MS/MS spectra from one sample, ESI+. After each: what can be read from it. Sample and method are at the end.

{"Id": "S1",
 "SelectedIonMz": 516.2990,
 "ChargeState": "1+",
 "data": {"126.022": [999, "C2H8NO3S+"], "159.117": [241, "C12H15+"], "161.132": [239, "C12H17+"], "208.062": [218, "C7H14NO4S+"], "319.242": [247, "C24H31+ (loss of C2H15NO7S)"], "337.252": [716, "C24H33O+ (loss of C2H13NO6S)"], "338.256": 218, "355.263": [281, "C24H35O2+ (loss of C2H11NO5S)"], "462.267": [615, "C26H40NO4S+ (loss of 3 H2O)"], "480.277": [230, "C26H42NO5S+ (loss of 2 H2O)"]}}
Assignment: Ion C26H46NO7S+, likely [M+H]+ of C26H45NO7S; structure open. Class: Steroids and steroid derivatives. Estimated probability 0.99. Retention time: 4.0 min.
Candidates for C26H45NO7S [M+H]+, with the chance of each: taurohyocholic acid, CC(CCC(=O)NCCS(=O)(=O)O)C1CCC2C3C(O)C(O)C4CC(O)CCC4(C)C3CCC12C: 0.30 | CC(CCC(=O)NCCS(=O)(=O)O)C1CCC2C3(O)CCC4CC(O)CCC4(C)C3CC(O)C12C: 0.05 | CC(CCC(=O)NCCS(=O)(=O)O)C1CCC2C3CC(O)C4CC(O)CCC4(C)C3CC(O)C12C: 0.03 | other: 0.62

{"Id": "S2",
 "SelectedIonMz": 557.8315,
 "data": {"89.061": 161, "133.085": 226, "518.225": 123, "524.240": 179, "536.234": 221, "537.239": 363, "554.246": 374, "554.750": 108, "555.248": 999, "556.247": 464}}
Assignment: No annotation. Retention time: 4.0 min.

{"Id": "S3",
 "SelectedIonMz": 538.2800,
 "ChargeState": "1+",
 "data": {"148.004": [999, "C2H7NNaO3S+"], "395.257": [74, "C21H40NaO3S+ (loss of C5H5NO4)"], "413.266": [114, "C24H38NaO4+ (loss of C2H7NO3S)"], "484.250": 122, "502.260": 299, "503.263": 109, "520.269": [211, "C26H43NNaO6S+ (loss of H2O)"], "521.273": 69, "536.236": 83, "538.279": [148, "C26H45NNaO7S+ (precursor)"]}}
Assignment: Ion C26H45NNaO7S+, likely [M+Na]+ of C26H45NO7S; structure open. Class: Steroids and steroid derivatives. Estimated probability 0.99. Retention time: 4.0 min.
Candidates for C26H45NO7S [M+Na]+, with the chance of each: taurohyocholic acid, CC(CCC(=O)NCCS(=O)(=O)O)C1CCC2C3C(O)C(O)C4CC(O)CCC4(C)C3CCC12C: 0.30 | CC(CCC(=O)NCCS(=O)(=O)O)C1CCC2C3C(O)CC4CC(O)CCC4(C)C3C(O)CC12C: 0.04 | CC(CCC(=O)NCCS(=O)(=O)O)C1CCC2C3CC(O)C4CC(O)CCC4(C)C3CC(O)C12C: 0.04 | other: 0.62

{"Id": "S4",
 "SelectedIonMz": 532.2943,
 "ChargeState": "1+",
 "data": {"126.021": [300, "C2H8NO3S+"], "148.004": 124, "307.242": [279, "C23H31+"], "335.236": [376, "C24H31O+ (loss of C2H15NO7S)"], "353.249": [155, "C21H37O2S+ (loss of C5H9NO6)"], "411.250": 157, "460.252": [309, "C26H38NO4S+ (loss of H8O4)"], "478.263": [999, "C26H40NO5S+ (loss of 3 H2O)"], "479.265": 380, "496.272": [115, "C26H42NO6S+ (loss of 2 H2O)"]}}
Assignment: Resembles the [M+H]+ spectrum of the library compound (CC(CCC(O)C(C)C(=O)NCCS(=O)(=O)O)C1CCC2C3C(O)CC4CC(O)CCC4(C)C3CC(O)C12C, m/z 574.3408); the precursor differs by -C3H6. Formula C26H45NO8S, [M+H]+. The link is tentative. Retention time: 4.1 min.

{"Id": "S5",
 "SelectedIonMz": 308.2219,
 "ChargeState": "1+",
 "data": {"122.059": [79, "C7H8NO+ (loss of C11H22O2)"], "136.078": 80, "179.129": [111, "C11H17NO+•"], "192.993": 43, "262.212": 81, "290.212": [879, "C18H28NO2+ (loss of H2O)"], "291.215": 132, "308.221": [999, "C18H30NO3+ (precursor)"]}}
Assignment: Ion C18H30NO3+, likely [M+H]+ of C18H29NO3; structure open. Estimated probability 0.98. Retention time: 4.2 min.
Candidates for C18H29NO3 [M+H]+, with the chance of each: 1-hydroxy-12-(5-hydroxy-6-methylpyridin-2-yl)dodecan-6-one, Cc1nc(CCCCCCC(=O)CCCCCO)ccc1O: 0.06 | 12-(4-hydroxyanilino)dodecanoic acid, O=C(O)CCCCCCCCCCCNc1ccc(O)cc1: 0.04 | O=C(O)CC1(CN2CC3(CCCCC3)CC2=O)CCCCC1: 0.03 | other: 0.87

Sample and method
Organism or sample type: Mus musculus
Instrument: impact
Sample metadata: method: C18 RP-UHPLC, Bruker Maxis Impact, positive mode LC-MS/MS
Keywords: GNPS, Metabolomics, mus musculus
Accession: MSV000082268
